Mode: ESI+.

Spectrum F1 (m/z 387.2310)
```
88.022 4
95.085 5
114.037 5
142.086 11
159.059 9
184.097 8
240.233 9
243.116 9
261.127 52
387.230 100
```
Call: Composition C19H35N2O4S+; not identified further. Another ion of the same compound would help confirm this. Estimated probability 0.93. RT 8.6 min.

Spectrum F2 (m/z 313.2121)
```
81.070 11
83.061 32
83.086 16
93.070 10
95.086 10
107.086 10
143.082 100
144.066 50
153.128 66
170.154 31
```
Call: Fragments: 153.128 C10H17O+, 144.066 C6H10NO3+, 143.082 C6H11N2O2+. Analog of FA 10:1 amide of glutamine; mass difference +14.0157, +CH2. So [M+H]+ of C16H28N2O4. The scaffold is a hypothesis. RT 8.7 min.

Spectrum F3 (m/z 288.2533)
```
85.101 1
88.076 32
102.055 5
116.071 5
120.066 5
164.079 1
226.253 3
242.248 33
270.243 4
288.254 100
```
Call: C16H34NO3+; most likely C16H33NO3 as [M+H]+. No structure assigned. Likely class: Carboxylic acids and derivatives. Estimated probability 0.97. RT 8.8 min.
Ranked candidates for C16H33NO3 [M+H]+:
  2-[dodecyl(2-hydroxyethyl)amino]acetic acid, CCCCCCCCCCCCN(CCO)CC(=O)O: 12%
  something else: 88%

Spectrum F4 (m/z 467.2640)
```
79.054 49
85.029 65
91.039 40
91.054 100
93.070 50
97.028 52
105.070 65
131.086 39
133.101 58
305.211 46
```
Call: Composition C25H39O8+; not identified further. Estimated probability 0.96. RT 9.3 min.

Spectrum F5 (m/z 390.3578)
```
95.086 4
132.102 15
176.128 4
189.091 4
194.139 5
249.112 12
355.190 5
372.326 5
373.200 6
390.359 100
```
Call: Main product ions: 194.139 C8H20NO4+, 176.128 C8H18NO3+, 132.102 C6H14NO2+, 95.086 C7H11+. C22H48NO4+; most likely C22H48NO4 as [M]+. No structure assigned. Estimated probability 0.93. RT 9.4 min.

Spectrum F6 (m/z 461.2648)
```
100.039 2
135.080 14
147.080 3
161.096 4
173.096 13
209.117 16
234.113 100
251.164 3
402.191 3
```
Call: Main product ions: 234.113 C13H16NO3+, 209.117 C12H17O3+, 173.096 C12H13O+, 135.080 C9H11O+. C25H37N2O6+; most likely C25H33NO6 as [M+NH4]+. No structure assigned. Likely class: Benzene and substituted derivatives. Estimated probability 0.93. RT 9.6 min.
Ranked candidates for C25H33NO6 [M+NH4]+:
  CC(C)OCC(O)COc1ccc(C(C)(C)c2ccc(OCC3CNC(=O)O3)cc2)cc1 (in silico): 20%
  something else: 80%

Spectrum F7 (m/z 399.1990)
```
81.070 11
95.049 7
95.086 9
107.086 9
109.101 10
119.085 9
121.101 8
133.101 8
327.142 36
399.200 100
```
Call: C18H32NaO8+; most likely C18H32O8 as [M+Na]+. No structure assigned. Estimated probability 0.92. RT 9.6 min.

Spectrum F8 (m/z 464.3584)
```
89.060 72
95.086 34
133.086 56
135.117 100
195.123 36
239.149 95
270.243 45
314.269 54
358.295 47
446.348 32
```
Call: Composition C24H50NO7+; not identified further. Estimated probability 0.90. RT 9.8 min.

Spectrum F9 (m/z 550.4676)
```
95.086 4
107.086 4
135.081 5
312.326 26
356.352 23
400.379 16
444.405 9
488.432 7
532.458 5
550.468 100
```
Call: Level 4: C30H63NO7 | [M+H]+. RT 10.0 min.

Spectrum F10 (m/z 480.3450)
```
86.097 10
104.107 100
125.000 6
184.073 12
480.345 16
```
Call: Composition C24H51NO6P+; not identified further. Likely class: Glycerophospholipids. Estimated probability 1.00. RT 10.2 min.

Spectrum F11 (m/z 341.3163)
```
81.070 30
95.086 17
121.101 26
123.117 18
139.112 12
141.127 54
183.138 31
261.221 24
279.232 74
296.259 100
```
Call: Composition C20H41N2O2+; not identified further. Another ion of the same compound would help confirm this. Estimated probability 0.92. RT 10.3 min.

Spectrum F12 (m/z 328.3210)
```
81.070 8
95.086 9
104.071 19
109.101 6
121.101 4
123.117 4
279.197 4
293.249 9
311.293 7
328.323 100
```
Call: Fragments: 123.117 C9H15+, 121.101 C9H13+, 109.101 C8H13+, 95.086 C7H11+, 81.070 C6H9+. Composition C20H42NO2+; not identified further. Estimated probability 0.97. RT 10.4 min.

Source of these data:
Source given for the study: environmental samples
Mass spectrometer: Q Exactive
Study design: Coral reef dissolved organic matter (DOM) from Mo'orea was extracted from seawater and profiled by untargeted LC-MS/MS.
Setting: coral reef, Mo'orea
Material: seawater DOM (PPL extract)
Method: Q Exactive LC-MS/MS, PPL extract
Data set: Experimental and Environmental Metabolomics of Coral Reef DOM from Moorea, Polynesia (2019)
